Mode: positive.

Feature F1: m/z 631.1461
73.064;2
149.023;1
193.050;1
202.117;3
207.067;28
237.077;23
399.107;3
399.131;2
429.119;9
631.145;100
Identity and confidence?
Ion C31H28NaO13+, likely [M+Na]+ of C31H28O13; structure open. Another ion of the same compound would help confirm this. Confidence 0.90. It comes off at 15.5 min.
Peak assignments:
- 73.064: C4H9O+
- 207.067: C11H11O4+
- 237.077: C12H13O5+
- 631.145: C31H28NaO13+ (precursor)

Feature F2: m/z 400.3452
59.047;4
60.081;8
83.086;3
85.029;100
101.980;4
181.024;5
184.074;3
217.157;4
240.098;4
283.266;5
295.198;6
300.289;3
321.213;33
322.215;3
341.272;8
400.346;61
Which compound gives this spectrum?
Level 3: CAR 16:0 | C23H45NO4 | [M+H]+. The spectrum gives chain length, not branching or attachment site. It comes off at 16.1 min.
Peak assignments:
- 60.081: C3H10N+
- 85.029: C4H5O2+
- 283.266: C18H35O2+
- 341.272: C20H37O4+ (C3H9N lost)
- 400.346: C23H46NO4+ (precursor)

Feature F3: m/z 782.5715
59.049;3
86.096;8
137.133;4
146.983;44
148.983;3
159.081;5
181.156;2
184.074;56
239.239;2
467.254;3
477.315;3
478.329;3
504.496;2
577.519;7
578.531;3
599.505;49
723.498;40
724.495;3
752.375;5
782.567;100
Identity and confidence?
The ion is C42H82NNaO8P+. Class: Glycerophospholipids. Confidence 0.97. It comes off at 15.9 min.
Peak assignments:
- 59.049: C3H7O+
- 86.096: C5H12N+
- 137.133: C10H17+
- 159.081: C11H11O+
- 467.254: C23H41NaO6P+
- 477.315: C26H47NaO4P+
- 723.498: C39H73NaO8P+ (C3H9N lost)
- 724.495: C38H72NNaO8P+ (C4H10 lost)
- 782.567: C42H82NNaO8P+ (precursor)

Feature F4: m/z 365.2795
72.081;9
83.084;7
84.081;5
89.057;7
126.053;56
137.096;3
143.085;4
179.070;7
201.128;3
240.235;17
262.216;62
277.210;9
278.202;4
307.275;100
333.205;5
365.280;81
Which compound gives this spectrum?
Lauramidopropyl betaine, CCCCCCCCCCCC(=O)NCCC[N+](C)(C)CC(=O)[O-] or a close isomer (C19H38N2O3, [M+Na]+). Class: Carboxylic acids and derivatives. Confidence 0.91. It comes off at 15.1 min.
Peak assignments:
- 72.081: C4H10N+
- 84.081: C5H10N+
- 126.053: C4H9NNaO2+
- 143.085: C11H11+
- 240.235: C15H30NO+
- 365.280: C19H38N2NaO3+ (precursor)
Ranked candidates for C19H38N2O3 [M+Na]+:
- 0.91 Lauramidopropyl betaine, CCCCCCCCCCCC(=O)NCCC[N+](C)(C)CC(=O)[O-]
- 0.09 none of these

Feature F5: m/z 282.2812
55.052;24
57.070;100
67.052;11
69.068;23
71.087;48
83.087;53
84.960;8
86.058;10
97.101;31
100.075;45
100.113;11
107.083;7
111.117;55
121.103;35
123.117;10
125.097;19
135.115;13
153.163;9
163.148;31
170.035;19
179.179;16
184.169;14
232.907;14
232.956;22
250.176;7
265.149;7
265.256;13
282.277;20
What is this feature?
The ion is C18H36NO+. Confidence 0.99. It comes off at 15.6 min.
Peak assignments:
- 57.070: C4H9+
- 71.087: C5H11+
- 83.087: C6H11+
- 97.101: C7H13+
- 100.075: C5H10NO+
- 100.113: C6H14N+
- 111.117: C8H15+
- 123.117: C9H15+
- 125.097: C8H13O+
- 179.179: C13H23+
- 265.256: C18H33O+ (NH3 lost)
- 282.277: C18H36NO+ (precursor)

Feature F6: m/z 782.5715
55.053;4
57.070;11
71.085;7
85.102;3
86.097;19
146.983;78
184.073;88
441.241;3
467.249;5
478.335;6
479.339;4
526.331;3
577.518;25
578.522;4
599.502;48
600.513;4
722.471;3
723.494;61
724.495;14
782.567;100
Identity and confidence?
The ion is C42H82NNaO8P+. Class: Glycerophospholipids. Confidence 0.97. It comes off at 16.4 min.
Peak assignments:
- 55.053: C4H7+
- 57.070: C4H9+
- 71.085: C5H11+
- 86.097: C5H12N+
- 146.983: C2H5NaO4P+
- 723.494: C39H73NaO8P+ (C3H9N lost)
- 782.567: C42H82NNaO8P+ (precursor)

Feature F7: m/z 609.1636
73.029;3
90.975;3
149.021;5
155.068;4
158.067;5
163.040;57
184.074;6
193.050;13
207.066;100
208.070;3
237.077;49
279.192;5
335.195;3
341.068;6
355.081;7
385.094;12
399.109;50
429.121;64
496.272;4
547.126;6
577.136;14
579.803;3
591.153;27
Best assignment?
Ion C31H29O13+, likely [M+H]+ of C31H28O13; structure open. Confidence 0.94. It comes off at 15.5 min.
Peak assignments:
- 163.040: C9H7O3+
- 193.050: C10H9O4+
- 207.066: C11H11O4+
- 237.077: C12H13O5+
- 341.068: C18H13O7+
- 355.081: C19H15O7+
- 385.094: C20H17O8+
- 399.109: C21H19O8+
- 429.121: C22H21O9+
- 547.126: C29H23O11+ (C2H6O2 lost)
- 577.136: C30H25O12+ (CH4O lost)
- 591.153: C31H27O12+ (H2O lost)

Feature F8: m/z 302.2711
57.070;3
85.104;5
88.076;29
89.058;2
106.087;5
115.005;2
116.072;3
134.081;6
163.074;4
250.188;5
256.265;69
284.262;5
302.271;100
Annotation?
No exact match. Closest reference: a known compound, CCCCCCCCCCCCNC(CO)C(=O)O ([M+H]+ 274.2377), shifted by +28.0313 (+C2H4). So [M+H]+ of C17H35NO3. The scaffold is a hypothesis. It comes off at 15.0 min.
Peak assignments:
- 57.070: C4H9+
- 88.076: C4H10NO+
- 116.072: C5H10NO2+
- 134.081: C5H12NO3+
- 256.265: C16H34NO+ (CH2O2 lost)
- 284.262: C17H34NO2+ (H2O lost)
- 302.271: C17H36NO3+ (precursor)

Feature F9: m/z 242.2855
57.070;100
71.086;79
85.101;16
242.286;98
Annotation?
The ion is C16H36N+. Class: Organonitrogen compounds. Confidence 1.00. It comes off at 15.9 min.
Peak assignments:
- 57.070: C4H9+
- 71.086: C5H11+
- 85.101: C6H13+
- 242.286: C16H36N+ (precursor)

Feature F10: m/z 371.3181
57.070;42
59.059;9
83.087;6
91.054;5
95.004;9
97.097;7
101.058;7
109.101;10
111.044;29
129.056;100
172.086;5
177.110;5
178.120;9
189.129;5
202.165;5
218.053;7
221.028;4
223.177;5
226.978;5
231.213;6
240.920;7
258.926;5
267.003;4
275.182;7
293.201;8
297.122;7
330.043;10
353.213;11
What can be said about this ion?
The ion is C22H43O4+. Confidence 0.94. It comes off at 15.8 min.
Peak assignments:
- 57.070: C4H9+
- 91.054: C7H7+
- 109.101: C8H13+
- 111.044: C6H7O2+
- 129.056: C6H9O3+
- 189.129: C13H17O+

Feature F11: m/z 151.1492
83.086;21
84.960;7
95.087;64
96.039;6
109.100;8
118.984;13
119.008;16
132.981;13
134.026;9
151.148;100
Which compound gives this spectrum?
The ion is C11H19+. Confidence 0.90. It comes off at 14.9 min.
Peak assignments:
- 83.086: C6H11+ (C5H8 lost)
- 95.087: C7H11+ (C4H8 lost)
- 109.100: C8H13+ (C3H6 lost)
- 151.148: C11H19+ (precursor)

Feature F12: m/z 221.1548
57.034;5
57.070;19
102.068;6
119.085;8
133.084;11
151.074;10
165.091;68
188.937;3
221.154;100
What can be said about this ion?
Ion C14H21O2+, likely [M+H]+ of C14H20O2; structure open. Confidence 0.95. It comes off at 14.8 min.
Peak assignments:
- 57.034: C3H5O+
- 57.070: C4H9+
- 119.085: C9H11+
- 165.091: C10H13O2+ (C4H8 lost)
- 221.154: C14H21O2+ (precursor)
Ranked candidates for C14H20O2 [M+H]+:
- 0.15 2,2,5,7,8-Pentamethyl-6-chromanol, Cc1c(C)c2c(c(C)c1O)CCC(C)(C)O2
- 0.04 5-tert-butyl-2,2-dimethyl-3H-1-benzofuran-6-ol, CC1(C)Cc2cc(C(C)(C)C)c(O)cc2O1
- 0.04 2,2,5,6,8-pentamethyl-3,4-dihydrochromen-7-ol, Cc1c(C)c2c(c(C)c1O)OC(C)(C)CC2
- 0.77 none of these

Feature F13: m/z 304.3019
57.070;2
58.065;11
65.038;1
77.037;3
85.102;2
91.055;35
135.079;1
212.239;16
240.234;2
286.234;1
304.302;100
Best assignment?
Benzododecinium, CCCCCCCCCCCC[N+](C)(C)Cc1ccccc1 or a close isomer (C21H38N, [M]+). Class: Benzene and substituted derivatives. Confidence 0.95. It comes off at 14.4 min.
Peak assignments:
- 57.070: C4H9+
- 58.065: C3H8N+
- 85.102: C6H13+
- 91.055: C7H7+
- 212.239: C14H30N+ (C7H8 lost)
- 304.302: C21H38N+ (precursor)
Ranked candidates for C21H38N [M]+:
- 0.95 Benzododecinium, CCCCCCCCCCCC[N+](C)(C)Cc1ccccc1
- 0.05 none of these

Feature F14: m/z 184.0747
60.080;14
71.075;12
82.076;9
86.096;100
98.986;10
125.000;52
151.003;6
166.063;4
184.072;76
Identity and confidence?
The ion is C5H15NO4P+. Confidence 1.00. It comes off at 16.4 min.
Peak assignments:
- 60.080: C3H10N+
- 86.096: C5H12N+ (H3PO4 lost)
- 98.986: H4O4P+ (C5H11N lost)
- 125.000: C2H6O4P+ (C3H9N lost)
- 184.072: C5H15NO4P+ (precursor)

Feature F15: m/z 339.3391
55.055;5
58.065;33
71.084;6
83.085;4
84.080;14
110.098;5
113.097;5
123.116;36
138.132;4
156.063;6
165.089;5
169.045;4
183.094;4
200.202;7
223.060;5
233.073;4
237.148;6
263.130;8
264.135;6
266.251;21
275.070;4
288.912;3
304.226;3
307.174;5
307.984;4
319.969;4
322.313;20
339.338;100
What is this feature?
Tentative composition C21H43N2O+. Confidence 0.62. It comes off at 14.5 min.
Peak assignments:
- 55.055: C4H7+
- 58.065: C3H8N+
- 83.085: C6H11+
- 84.080: C5H10N+
- 110.098: C7H12N+
- 113.097: C7H13O+
- 123.116: C9H15+
- 200.202: C12H26NO+
- 266.251: C17H32NO+ (C4H11N lost)
- 322.313: C21H40NO+ (NH3 lost)
- 339.338: C21H43N2O+ (precursor)
Ranked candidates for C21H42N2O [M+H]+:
- 0.15 N-(2,2,6,6-tetramethylpiperidin-4-yl)dodecanamide, CCCCCCCCCCCC(=O)NC1CC(C)(C)NC(C)(C)C1
- 0.85 none of these

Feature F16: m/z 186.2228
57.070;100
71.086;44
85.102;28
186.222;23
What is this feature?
The ion is C12H28N+. Class: Organonitrogen compounds. Confidence 1.00. It comes off at 14.0 min.
Peak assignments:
- 57.070: C4H9+
- 71.086: C5H11+
- 85.102: C6H13+
- 186.222: C12H28N+ (precursor)

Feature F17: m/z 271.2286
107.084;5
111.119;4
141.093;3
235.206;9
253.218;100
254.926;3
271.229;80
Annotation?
Tentative composition C16H31O3+. Confidence 0.77. It comes off at 16.1 min.
Peak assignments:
- 235.206: C16H27O+ (2 H2O lost)
- 253.218: C16H29O2+ (H2O lost)
- 271.229: C16H31O3+ (precursor)

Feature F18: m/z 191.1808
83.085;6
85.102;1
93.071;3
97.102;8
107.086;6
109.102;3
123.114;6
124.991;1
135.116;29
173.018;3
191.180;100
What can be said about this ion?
The ion is C14H23+. Confidence 1.00. It comes off at 14.7 min.
Peak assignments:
- 83.085: C6H11+
- 85.102: C6H13+
- 93.071: C7H9+ (C7H14 lost)
- 97.102: C7H13+ (C7H10 lost)
- 107.086: C8H11+ (C6H12 lost)
- 109.102: C8H13+ (C6H10 lost)
- 135.116: C10H15+ (C4H8 lost)
- 191.180: C14H23+ (precursor)

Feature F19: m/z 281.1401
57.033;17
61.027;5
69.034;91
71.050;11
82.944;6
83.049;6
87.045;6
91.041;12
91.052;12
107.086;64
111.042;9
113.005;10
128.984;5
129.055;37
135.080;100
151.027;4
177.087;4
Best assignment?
The ion is C15H21O5+. Confidence 1.00. It comes off at 14.4 min.
Peak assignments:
- 57.033: C3H5O+
- 61.027: C2H5O2+
- 69.034: C4H5O+
- 71.050: C4H7O+
- 83.049: C5H7O+
- 87.045: C4H7O2+
- 107.086: C8H11+
- 129.055: C6H9O3+
- 135.080: C9H11O+
Ranked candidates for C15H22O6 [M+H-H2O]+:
- 0.18 Cc1ccc(C2OC(CO)C(O)C(C(O)CO)O2)cc1C
- 0.08 Cc1ccc(C2OCC(O)C(C(O)C(O)CO)O2)cc1C
- 0.74 none of these

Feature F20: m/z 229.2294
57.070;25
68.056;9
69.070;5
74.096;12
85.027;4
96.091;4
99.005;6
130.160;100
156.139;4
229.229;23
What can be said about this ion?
Ion C13H29N2O+, likely [M+H]+ of C13H28N2O; structure open. Confidence 0.96. It comes off at 15.0 min.
Peak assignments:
- 57.070: C4H9+
- 69.070: C5H9+
- 74.096: C4H12N+
- 130.160: C8H20N+ (C5H9NO lost)
- 156.139: C9H18NO+ (C4H11N lost)
- 229.229: C13H29N2O+ (precursor)
Ranked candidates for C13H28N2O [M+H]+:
- 0.28 1,1,3-tributylurea, CCCCNC(=O)N(CCCC)CCCC
- 0.72 none of these

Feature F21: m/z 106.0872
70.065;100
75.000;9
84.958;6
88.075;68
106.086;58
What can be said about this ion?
Ion C4H12NO2+, likely [M+H]+ of C4H11NO2; structure open. Confidence 0.98. It comes off at 13.7 min.
Peak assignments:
- 70.065: C4H8N+ (2 H2O lost)
- 88.075: C4H10NO+ (H2O lost)
- 106.086: C4H12NO2+ (precursor)
Ranked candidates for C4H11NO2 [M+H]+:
- 0.38 Diethanolamine, OCCNCCO
- 0.05 2-hydroxy-N-methylpropan-1-amine oxide, CC(O)C[NH+](C)[O-]
- 0.05 3-aminobutane-1,3-diol, CC(N)(O)CCO
- 0.52 none of these

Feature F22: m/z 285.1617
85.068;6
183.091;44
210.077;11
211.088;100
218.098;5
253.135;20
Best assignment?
Ion C17H21N2O2+, likely [M+H]+ of C17H20N2O2; structure open. Confidence 0.96. It comes off at 14.6 min.
Peak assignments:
- 183.091: C12H11N2+
- 211.088: C13H11N2O+ (C4H10O lost)
- 218.098: C16H12N+ (CH9NO2 lost)
- 253.135: C16H17N2O+ (CH4O lost)

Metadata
Organism: Mus musculus
Instrument: 6545 Q-TOF LC/MS
Sample: latitude and longitude as deposited: 40.00 N, 83.02 W; health: ARDS model; treatment: LPS ARDS plus IL10 engineered EVs; material: bronchoalveolar lavage fluid; extract: chloroform-methanol-water (1:3:1)
Data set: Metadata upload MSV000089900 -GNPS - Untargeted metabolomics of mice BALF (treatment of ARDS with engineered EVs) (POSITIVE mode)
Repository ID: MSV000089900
